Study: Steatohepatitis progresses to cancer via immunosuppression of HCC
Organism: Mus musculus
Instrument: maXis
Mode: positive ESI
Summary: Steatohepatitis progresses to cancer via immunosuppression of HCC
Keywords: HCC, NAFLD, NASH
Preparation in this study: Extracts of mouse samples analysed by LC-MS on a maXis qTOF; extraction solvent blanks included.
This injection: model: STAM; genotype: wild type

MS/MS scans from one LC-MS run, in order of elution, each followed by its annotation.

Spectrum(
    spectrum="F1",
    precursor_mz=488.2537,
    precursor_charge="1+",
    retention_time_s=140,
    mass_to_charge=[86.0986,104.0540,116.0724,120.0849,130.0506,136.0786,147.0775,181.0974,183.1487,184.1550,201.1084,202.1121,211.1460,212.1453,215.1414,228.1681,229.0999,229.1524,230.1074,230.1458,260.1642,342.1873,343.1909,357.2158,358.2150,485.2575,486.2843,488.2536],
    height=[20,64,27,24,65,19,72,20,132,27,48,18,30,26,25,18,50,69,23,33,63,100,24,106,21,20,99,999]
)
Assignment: Ion C21H38N5O6S+, likely [M+H]+ of C21H37N5O6S; structure open. Likely class: Polypeptides.
Candidates for C21H37N5O6S [M+H]+, with the chance of each: 0.11 CSCCC(N)C(=O)N1CCCC1C(=O)NC(CC(C)C)C(=O)NC(CCC(N)=O)C(=O)O (in silico) | 0.06 CCC(C)C(NC(=O)C1CCCN1C(=O)C(N)CCSC)C(=O)NC(CCC(N)=O)C(=O)O (in silico) | 0.83 other
Assigned peaks: m/z 104.0540 C4H10NS+ | m/z 120.0849 C5H14NS+ | m/z 130.0506 C5H8NO3+ | m/z 147.0775 C5H11N2O3+ | m/z 181.0974 C9H13N2O2+ | m/z 229.0999 C8H15N5OS+• | m/z 230.1074 C8H16N5OS+ | m/z 260.1642 C14H20N4O+• | m/z 358.2150 C20H28N3O3+ | m/z 488.2536 C21H38N5O6S+ precursor

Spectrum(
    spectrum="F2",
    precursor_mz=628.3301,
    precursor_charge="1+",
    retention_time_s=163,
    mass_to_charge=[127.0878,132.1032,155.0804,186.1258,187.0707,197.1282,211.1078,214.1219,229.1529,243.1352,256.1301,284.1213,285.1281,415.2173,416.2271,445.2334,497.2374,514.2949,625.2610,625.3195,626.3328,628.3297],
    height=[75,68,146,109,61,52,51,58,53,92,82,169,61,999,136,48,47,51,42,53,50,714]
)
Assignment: Ion C27H46N7O10+, likely [M+H]+ of C27H45N7O10; structure open.
Candidates for C27H45N7O10 [M+H]+, with the chance of each: 0.08 CCC(C)C(NC(=O)C(CCC(=O)O)NC(=O)CNC(=O)C1CCCN1C(=O)C(NC(=O)C(N)CC(N)=O)C(C)C)C(=O)O (in silico) | 0.03 CC(C)CC(NC(=O)C(CCC(=O)O)NC(=O)CNC(=O)C1CCCN1C(=O)C(NC(=O)C(N)CC(N)=O)C(C)C)C(=O)O (in silico) | 0.89 other
Assigned peaks: m/z 127.0878 C6H11N2O+ | m/z 132.1032 C6H14NO2+ | m/z 155.0804 C5H9N5O+• | m/z 211.1078 C10H15N2O3+ | m/z 256.1301 C11H18N3O4+ | m/z 284.1213 C7H18N5O7+ | m/z 285.1281 C21H17O+ | m/z 415.2173 C13H31N6O9+ | m/z 497.2374 C21H33N6O8+ | m/z 628.3297 C27H46N7O10+ precursor

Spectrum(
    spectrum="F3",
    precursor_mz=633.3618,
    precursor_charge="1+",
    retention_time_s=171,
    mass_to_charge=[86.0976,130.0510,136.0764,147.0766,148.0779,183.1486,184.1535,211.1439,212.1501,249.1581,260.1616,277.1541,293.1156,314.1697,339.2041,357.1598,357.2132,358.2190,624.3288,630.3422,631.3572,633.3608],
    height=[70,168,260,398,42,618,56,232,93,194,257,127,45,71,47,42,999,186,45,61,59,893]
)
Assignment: Ion C31H49N6O8+, likely [M+H]+ of C31H48N6O8; structure open. Likely class: Polypeptides.
Assigned peaks: m/z 86.0976 C5H12N+ | m/z 130.0510 C5H8NO3+ | m/z 136.0764 C8H10NO+ | m/z 147.0766 C5H11N2O3+ | m/z 211.1439 C9H17N5O+• | m/z 260.1616 C11H22N3O4+ | m/z 357.2132 C16H29N4O5+

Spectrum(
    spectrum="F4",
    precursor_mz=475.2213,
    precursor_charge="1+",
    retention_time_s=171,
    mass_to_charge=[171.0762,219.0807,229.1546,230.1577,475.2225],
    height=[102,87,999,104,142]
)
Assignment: Ion C20H35N4O7S+, likely [M+H]+ of C20H34N4O7S; structure open.
Candidates for C20H34N4O7S [M+H]+, with the chance of each: 0.12 CCC(C)C(NC(=O)C1CCCN1C(=O)C(CCSC)NC(=O)C(N)CC(=O)O)C(=O)O (in silico) | 0.04 CSCCC(NC(=O)C(N)CC(=O)O)C(=O)N1CCCC1C(=O)NC(CC(C)C)C(=O)O (in silico) | 0.84 other
Assigned peaks: m/z 171.0762 C7H11N2O3+ | m/z 229.1546 C11H21N2O3+ | m/z 475.2225 C20H35N4O7S+ precursor

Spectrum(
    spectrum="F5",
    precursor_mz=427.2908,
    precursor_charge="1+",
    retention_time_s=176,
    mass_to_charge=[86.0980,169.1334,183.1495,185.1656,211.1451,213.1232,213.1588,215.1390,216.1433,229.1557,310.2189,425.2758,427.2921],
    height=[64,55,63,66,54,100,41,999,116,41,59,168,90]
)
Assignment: Ion C21H39N4O5+, likely [M+H]+ of C21H38N4O5; structure open. Likely class: Polypeptides.
Candidates for C21H38N4O5 [M+H]+, with the chance of each: 0.08 CC(C)CC(NC(=O)C(N)C(C)C)C(=O)N1CCCC1C(=O)NC(C(=O)O)C(C)C | 0.05 CCC(C)C(NC(=O)C(N)C(C)C)C(=O)N1CCCC1C(=O)NC(C(=O)O)C(C)C (in silico) | 0.04 CC(C)CC(N)C(=O)NC(C(=O)N1CCCC1C(=O)NC(C(=O)O)C(C)C)C(C)C (in silico) | 0.03 CCC(C)C(N)C(=O)NC(C(=O)N1CCCC1C(=O)NC(C(=O)O)C(C)C)C(C)C (in silico) | 0.80 other
Assigned peaks: m/z 169.1334 C9H17N2O+ | m/z 183.1495 C10H19N2O+ | m/z 185.1656 C10H21N2O+ | m/z 211.1451 C11H19N2O2+ | m/z 213.1232 C10H17N2O3+ | m/z 215.1390 C10H19N2O3+ | m/z 229.1557 C11H21N2O3+ | m/z 427.2921 C21H39N4O5+ precursor

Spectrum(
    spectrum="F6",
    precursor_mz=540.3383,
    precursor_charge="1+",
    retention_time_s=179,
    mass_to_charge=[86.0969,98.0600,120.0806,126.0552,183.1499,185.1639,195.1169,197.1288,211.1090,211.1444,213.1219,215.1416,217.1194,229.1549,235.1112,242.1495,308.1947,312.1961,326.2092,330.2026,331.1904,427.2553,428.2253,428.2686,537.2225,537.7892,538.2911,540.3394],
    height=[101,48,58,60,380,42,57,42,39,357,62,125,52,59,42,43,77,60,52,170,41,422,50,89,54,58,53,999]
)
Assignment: Ion C26H46N5O7+, likely [M+H]+ of C26H45N5O7; structure open. Likely class: Polypeptides.
Candidates for C26H45N5O7 [M+H]+, with the chance of each: 0.46 CCC(C)C(N)C(=O)N1CCCC1C(=O)N1CCCC1C(=O)NC(CC(C)C)C(=O)NC(C(=O)O)C(C)O | 0.04 CCC(C)C(N)C(=O)N1CCCC1C(=O)N1CCCC1C(=O)NC(C(=O)NC(C(=O)O)C(C)O)C(C)CC (in silico) | 0.03 CC(C)CC(N)C(=O)N1CCCC1C(=O)N1CCCC1C(=O)NC(CC(C)C)C(=O)NC(C(=O)O)C(C)O (in silico) | 0.47 other
Assigned peaks: m/z 86.0969 C5H12N+ | m/z 98.0600 C5H8NO+ | m/z 120.0806 C8H10N+ | m/z 126.0552 C6H8NO2+ | m/z 183.1499 C10H19N2O+ | m/z 195.1169 C15H15+ | m/z 197.1288 C10H17N2O2+ | m/z 211.1090 C10H15N2O3+ | m/z 211.1444 C11H19N2O2+ | m/z 213.1219 C8H15N5O2+• | m/z 215.1416 C13H17N3+• | m/z 217.1194 C9H17N2O4+ | m/z 229.1549 C11H21N2O3+ | m/z 308.1947 C11H26N5O5+ | m/z 326.2092 C16H28N3O4+ | m/z 330.2026 C15H28N3O5+ | m/z 427.2553 C20H35N4O6+ | m/z 540.3394 C26H46N5O7+ precursor

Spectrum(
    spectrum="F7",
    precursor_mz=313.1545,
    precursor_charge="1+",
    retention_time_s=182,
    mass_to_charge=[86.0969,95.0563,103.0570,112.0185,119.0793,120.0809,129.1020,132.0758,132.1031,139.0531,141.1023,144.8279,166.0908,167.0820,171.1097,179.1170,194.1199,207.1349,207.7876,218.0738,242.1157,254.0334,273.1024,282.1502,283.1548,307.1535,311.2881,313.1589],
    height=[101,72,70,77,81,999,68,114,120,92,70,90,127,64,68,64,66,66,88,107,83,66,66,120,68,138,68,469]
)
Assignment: Ion C18H21N2O3+, likely [M+H]+ of C18H20N2O3; structure open. Likely class: Carboxylic acids and derivatives.
Candidates for C18H20N2O3 [M+H]+, with the chance of each: 0.35 Phe-Phe, NC(Cc1ccccc1)C(=O)NC(Cc1ccccc1)C(=O)O | 0.04 Cc1ccc(NC(=O)NC(Cc2ccccc2)C(=O)O)cc1C | 0.61 other
Assigned peaks: m/z 86.0969 C5H12N+ | m/z 120.0809 C8H10N+ | m/z 129.1020 C6H13N2O+ | m/z 132.1031 C6H14NO2+ | m/z 141.1023 C7H13N2O+ | m/z 167.0820 C8H11N2O2+ | m/z 218.0738 C16H10O+• | m/z 313.1589 C18H21N2O3+ precursor

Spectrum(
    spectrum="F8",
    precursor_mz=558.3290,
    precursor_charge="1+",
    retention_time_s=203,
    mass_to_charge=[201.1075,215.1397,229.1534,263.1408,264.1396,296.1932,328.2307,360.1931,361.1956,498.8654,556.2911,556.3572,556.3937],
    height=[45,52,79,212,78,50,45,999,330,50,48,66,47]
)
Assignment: Ion C29H44N5O6+, likely [M+H]+ of C29H43N5O6; structure open.
Assigned peaks: m/z 215.1397 C10H19N2O3+ | m/z 263.1408 C14H19N2O3+ | m/z 264.1396 C18H18NO+ | m/z 296.1932 C10H26N5O5+ | m/z 360.1931 C19H26N3O4+
